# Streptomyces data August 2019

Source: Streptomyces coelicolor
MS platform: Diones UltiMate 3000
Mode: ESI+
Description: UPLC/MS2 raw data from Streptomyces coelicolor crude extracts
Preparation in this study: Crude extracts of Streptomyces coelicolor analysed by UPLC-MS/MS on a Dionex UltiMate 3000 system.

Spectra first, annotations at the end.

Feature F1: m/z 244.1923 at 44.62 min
peak 227.165 / 4
peak 226.180 / 100 (C13H24NO2+ (loss of H2O))
peak 220.907 / 3
peak 208.169 / 4
peak 198.186 / 11 (C12H24NO+ (loss of CH2O2))
peak 181.159 / 10 (C12H21O+ (loss of CH5NO2))
peak 180.175 / 29 (C12H22N+ (loss of CH2O2 + H2O))
peak 173.133 / 5 (C13H17+ (loss of H9NO3))
peak 163.148 / 16 (C12H19+ (loss of CH7NO3))
peak 138.128 / 2
peak 124.113 / 2
peak 107.086 / 4 (C8H11+ (loss of C5H15NO3))
peak 97.102 / 4 (C7H13+ (loss of C6H13NO3))
peak 95.086 / 4 (C7H11+ (loss of C6H15NO3))
peak 83.086 / 5 (C6H11+ (loss of C7H15NO3))
peak 81.071 / 6 (C6H9+ (loss of C7H17NO3))
peak 67.055 / 2
Feature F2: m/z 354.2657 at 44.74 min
peak 233.191 / 7 (C16H25O+ (loss of C4H11NO3))
peak 149.096 / 12 (C10H13O+)
peak 122.082 / 100 (C4H12NO3+)
peak 104.071 / 13 (C4H10NO2+)
Feature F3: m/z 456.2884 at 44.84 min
peak 456.287 / 40 (C26H38N3O4+ precursor)
peak 438.276 / 100 (C26H36N3O3+ (loss of H2O))
peak 420.266 / 10 (C26H34N3O2+ (loss of 2 H2O))
peak 410.281 / 23 (C25H36N3O2+ (loss of CH2O2))
peak 395.233 / 5 (C24H31N2O3+ (loss of C2H7NO))
peak 343.239 / 6 (C21H31N2O2+ (loss of C5H7NO2))
peak 206.093 / 37 (C10H12N3O2+)
Feature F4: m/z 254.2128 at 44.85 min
peak 254.212 / 100 (C15H28NO2+ precursor)
peak 236.200 / 13
peak 226.216 / 15 (C14H28NO+ (loss of CO))
peak 201.164 / 24 (C15H21+ (loss of 2 H2O + NH3))
peak 182.191 / 44 (C12H24N+ (loss of C3H4O2))
peak 177.165 / 18 (C13H21+ (loss of C2H7NO2))
peak 135.117 / 15 (C10H15+ (loss of C5H13NO2))
peak 123.117 / 14 (C9H15+ (loss of C6H13NO2))
peak 121.101 / 28 (C9H13+ (loss of C6H15NO2))
peak 109.102 / 43 (C8H13+ (loss of C7H15NO2))
peak 107.086 / 19 (C8H11+ (loss of C7H17NO2))
peak 100.040 / 25 (C4H6NO2+ (loss of C11H22))
peak 99.081 / 21 (C6H11O+ (loss of C9H17NO))
peak 97.102 / 13 (C7H13+ (loss of C8H15NO2))
peak 95.086 / 52 (C7H11+ (loss of C8H17NO2))
peak 93.070 / 18 (C7H9+ (loss of C8H19NO2))
peak 83.086 / 18 (C6H11+ (loss of C9H17NO2))
peak 81.071 / 43 (C6H9+ (loss of C9H19NO2))
peak 72.045 / 15 (C3H6NO+ (loss of C12H22O))
peak 69.071 / 18 (C5H9+ (loss of C10H19NO2))
peak 67.055 / 24 (C5H7+ (loss of C10H21NO2))
peak 55.055 / 18 (C4H7+ (loss of C11H21NO2))
Feature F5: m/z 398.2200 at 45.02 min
peak 362.198 / 16 (C20H28NO5+ (loss of 2 H2O))
peak 345.173 / 4
peak 344.186 / 50 (C20H26NO4+ (loss of 3 H2O))
peak 334.202 / 3
peak 317.176 / 6 (C19H25O4+ (loss of CH7NO3))
peak 316.192 / 6 (C19H26NO3+ (loss of CH6O4))
peak 299.166 / 4
peak 255.174 / 3
peak 252.196 / 55 (C15H26NO2+ (loss of C5H6O5))
peak 234.186 / 100 (C15H24NO+ (loss of C5H8O6))
peak 232.098 / 16
peak 224.203 / 4
peak 222.113 / 3
peak 206.192 / 14 (C14H24N+ (loss of C6H8O7))
peak 204.103 / 3
peak 150.092 / 5 (C9H12NO+)
peak 140.108 / 18 (C8H14NO+)
peak 124.076 / 3
peak 123.081 / 3
peak 113.097 / 15 (C7H13O+)
peak 85.102 / 11 (C6H13+)
peak 84.046 / 3
Feature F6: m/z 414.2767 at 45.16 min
peak 414.276 / 72 (C24H36N3O3+ precursor)
peak 397.250 / 63 (C24H33N2O3+ (loss of NH3))
peak 379.238 / 5 (C24H31N2O2+ (loss of H2O + NH3))
peak 365.223 / 19 (C23H29N2O2+ (loss of CH7NO))
peak 353.259 / 5 (C23H33N2O+ (loss of CH3NO2))
peak 347.234 / 49 (C20H31N2O3+ (loss of C4H5N))
peak 340.239 / 55 (C21H30N3O+ (loss of C3H6O2))
peak 337.229 / 6 (C22H29N2O+ (loss of C2H7NO2))
peak 315.205 / 4
peak 287.212 / 5 (C18H27N2O+ (loss of C6H9NO2))
peak 251.164 / 7 (C15H23O3+ (loss of C9H13N3))
peak 250.181 / 18 (C15H24NO2+ (loss of C9H12N2O))
peak 248.201 / 100 (C16H26NO+ (loss of C8H10N2O2))
peak 233.155 / 7 (C15H21O2+ (loss of C9H15N3O))
peak 232.170 / 19 (C15H22NO+ (loss of C9H14N2O2))
peak 220.206 / 38 (C15H26N+ (loss of C9H10N2O3))
peak 191.081 / 6 (C10H11N2O2+)
peak 167.082 / 25 (C8H11N2O2+)
peak 153.128 / 48 (C10H17O+)
peak 127.039 / 22 (C6H7O3+)
peak 111.045 / 4
peak 98.061 / 14 (C5H8NO+)
Feature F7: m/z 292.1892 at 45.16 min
peak 292.188 / 100 (C15H27NNaO3+ precursor)
peak 258.009 / 1
peak 204.138 / 1 (C13H18NO+ (loss of C2H9NaO2))
peak 178.086 / 5
peak 165.055 / 2
peak 136.076 / 11 (C8H10NO+ (loss of C7H17NaO2))
peak 64.910 / 1
Feature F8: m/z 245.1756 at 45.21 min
peak 227.164 / 19 (C13H23O3+ (loss of H2O))
peak 209.154 / 100 (C13H21O2+ (loss of 2 H2O))
peak 191.144 / 11 (C13H19O+ (loss of 3 H2O))
peak 185.117 / 10 (C10H17O3+ (loss of C3H8O))
peak 173.133 / 12 (C13H17+ (loss of H8O4))
peak 171.102 / 46 (C9H15O3+ (loss of C4H10O))
peak 169.122 / 10 (C10H17O2+ (loss of C3H8O2))
peak 167.107 / 12 (C10H15O2+ (loss of C3H10O2))
peak 157.086 / 23 (C8H13O3+ (loss of C5H12O))
peak 155.107 / 15 (C9H15O2+ (loss of C4H10O2))
peak 147.117 / 12 (C11H15+ (loss of C2H10O4))
peak 141.091 / 27 (C8H13O2+ (loss of C5H12O2))
peak 135.117 / 15 (C10H15+ (loss of C3H10O4))
peak 109.102 / 25 (C8H13+ (loss of C5H12O4))
peak 107.086 / 18 (C8H11+ (loss of C5H14O4))
peak 99.045 / 10 (C5H7O2+ (loss of C8H18O2))
peak 95.086 / 47 (C7H11+ (loss of C6H14O4))
peak 93.070 / 12 (C7H9+ (loss of C6H16O4))
peak 83.087 / 10 (C6H11+ (loss of C7H14O4))
peak 81.071 / 33 (C6H9+ (loss of C7H16O4))
peak 69.071 / 24 (C5H9+ (loss of C8H16O4))
peak 67.055 / 22 (C5H7+ (loss of C8H18O4))
Feature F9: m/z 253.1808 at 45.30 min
peak 253.180 / 100 (C15H25O3+ precursor)
peak 225.185 / 83 (C14H25O2+ (loss of CO))
peak 207.175 / 14 (C14H23O+ (loss of CH2O2))
peak 189.164 / 29 (C14H21+ (loss of CH2O2 + H2O))
peak 169.159 / 9 (C11H21O+ (loss of C4H4O2))
peak 153.128 / 37 (C10H17O+ (loss of C5H8O2))
peak 147.117 / 10 (C11H15+ (loss of C4H10O3))
peak 139.112 / 11 (C9H15O+ (loss of C6H10O2))
peak 135.117 / 17 (C10H15+ (loss of C5H10O3))
peak 131.086 / 9 (C10H11+ (loss of C5H14O3))
peak 121.102 / 27 (C9H13+ (loss of C6H12O3))
peak 119.086 / 9 (C9H11+ (loss of C6H14O3))
peak 115.076 / 7 (C6H11O2+ (loss of C9H14O))
peak 111.044 / 8 (C6H7O2+ (loss of C9H18O))
peak 109.102 / 10 (C8H13+ (loss of C7H12O3))
peak 107.049 / 7 (C7H7O+ (loss of C8H18O2))
peak 99.081 / 8 (C6H11O+ (loss of C9H14O2))
peak 95.086 / 12 (C7H11+ (loss of C8H14O3))
peak 93.071 / 9 (C7H9+ (loss of C8H16O3))
peak 81.071 / 13 (C6H9+ (loss of C9H16O3))
peak 71.050 / 75 (C4H7O+ (loss of C11H18O2))
peak 57.035 / 25 (C3H5O+ (loss of C12H20O2))
Feature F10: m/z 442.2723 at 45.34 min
peak 442.272 / 18 (C25H36N3O4+ precursor)
peak 424.260 / 38 (C25H34N3O3+ (loss of H2O))
peak 410.244 / 49 (C24H32N3O3+ (loss of CH4O))
peak 407.234 / 12 (C25H31N2O3+ (loss of H2O + NH3))
peak 406.251 / 6 (C25H32N3O2+ (loss of 2 H2O))
peak 393.217 / 12 (C24H29N2O3+ (loss of CH7NO))
peak 392.234 / 46 (C24H30N3O2+ (loss of CH6O2))
peak 374.223 / 3
peak 364.238 / 3
peak 334.202 / 9 (C19H28NO4+ (loss of C6H8N2))
peak 274.181 / 6 (C17H24NO2+ (loss of C8H12N2O2))
peak 262.180 / 6 (C16H24NO2+ (loss of C9H12N2O2))
peak 219.076 / 8 (C11H11N2O3+)
peak 201.066 / 4 (C11H9N2O2+)
peak 177.066 / 100 (C9H9N2O2+)
peak 163.087 / 23 (C9H11N2O+)
peak 162.079 / 8
peak 135.056 / 22 (C7H7N2O+)
peak 109.077 / 4 (C6H9N2+)
peak 92.050 / 4 (C6H6N+)
peak 59.050 / 3
Feature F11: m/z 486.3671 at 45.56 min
peak 161.117 / 3
peak 117.092 / 29 (C6H13O2+)
peak 103.076 / 27 (C5H11O2+)
peak 67.975 / 3
peak 59.050 / 100 (C3H7O+)
peak 57.035 / 4
Feature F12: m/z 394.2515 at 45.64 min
peak 394.249 / 100 (C24H32N3O2+ precursor)
peak 377.944 / 1
peak 377.222 / 4 (C24H29N2O2+ (loss of NH3))
peak 376.240 / 1 (C24H30N3O+ (loss of H2O))
peak 366.258 / 1
peak 349.228 / 11 (C23H29N2O+ (loss of CH3NO))
peak 337.179 / 15 (C20H23N3O2+•)
peak 330.209 / 1
peak 248.201 / 4 (C16H26NO+ (loss of C8H6N2O))
peak 147.056 / 5 (C8H7N2O+)
peak 93.939 / 1
peak 69.035 / 1 (C4H5O+)
peak 59.993 / 1

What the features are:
F1 (244.1923): Ion C13H26NO3+, likely [M+H]+ of C13H25NO3; structure open. Class: Fatty Acyls.
Candidates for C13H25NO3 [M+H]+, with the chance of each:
- 13-amino-13-oxotridecanoic acid, NC(=O)CCCCCCCCCCCC(=O)O (in silico) (21%)
- something else (79%)
F2 (354.2657): Ion formula C20H36NO4+; adduct and structure open.
F3 (456.2884): C26H38N3O4+ fits the precursor and fragments; [M+H]+ of C26H37N3O4. Structure not assigned.
F4 (254.2128): Ion formula C15H28NO2+; adduct and structure open.
F5 (398.2200): Ion formula C20H32NO7+; adduct and structure open.
F6 (414.2767): Ion formula C24H36N3O3+; adduct and structure open.
F7 (292.1892): Ion formula C15H27NNaO3+; adduct and structure open. This ion alone may not settle the call.
F8 (245.1756): Ion C13H25O4+, likely [M+H]+ of C13H24O4; structure open.
F9 (253.1808): Ion formula C15H25O3+; adduct and structure open.
F10 (442.2723): Best ion formula, uncertain: C25H36N3O4+.
F11 (486.3671): Ion C23H52NO9+, likely [M+NH4]+ of C23H48O9; structure open. Class: Organooxygen compounds.
Candidates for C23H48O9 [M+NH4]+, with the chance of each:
- CC(O)COC(C)COC(C)COC(C)COC(C)COC(C)COC(C)COCCO (in silico) (9%)
- CC(CO)OCC(C)OCC(C)OCC(C)OCC(C)OCC(C)OCC(C)OCCO (in silico) (3%)
- something else (88%)
F12 (394.2515): Best ion formula, uncertain: C24H32N3O2+.
